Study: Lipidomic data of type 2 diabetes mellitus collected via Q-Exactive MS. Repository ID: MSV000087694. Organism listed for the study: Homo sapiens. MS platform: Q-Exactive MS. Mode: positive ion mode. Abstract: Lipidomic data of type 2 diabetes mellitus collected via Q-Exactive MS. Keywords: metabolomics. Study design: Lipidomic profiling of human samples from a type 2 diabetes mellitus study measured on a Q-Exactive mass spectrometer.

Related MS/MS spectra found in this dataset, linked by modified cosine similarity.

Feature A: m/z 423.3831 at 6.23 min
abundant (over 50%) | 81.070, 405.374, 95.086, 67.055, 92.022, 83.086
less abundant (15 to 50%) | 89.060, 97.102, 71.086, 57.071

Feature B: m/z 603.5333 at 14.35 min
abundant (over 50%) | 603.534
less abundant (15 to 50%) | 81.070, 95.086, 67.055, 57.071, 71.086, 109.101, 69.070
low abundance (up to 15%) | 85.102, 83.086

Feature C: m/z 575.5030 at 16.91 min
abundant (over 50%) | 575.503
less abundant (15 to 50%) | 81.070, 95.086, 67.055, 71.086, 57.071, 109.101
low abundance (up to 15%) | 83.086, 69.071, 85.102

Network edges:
B = C +C2H4 (28.030)
B = A +C12H20O (180.150)

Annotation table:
B: Likely formula C39H72O5 ([M+H-H2O]+, ion C39H71O4+).
C: The ion is C37H67O4+. Likely class: Glycerolipids. Confidence 1.00.
A: The ion is C27H51O3+. Another ion of the same compound would help confirm this. Confidence 0.95.
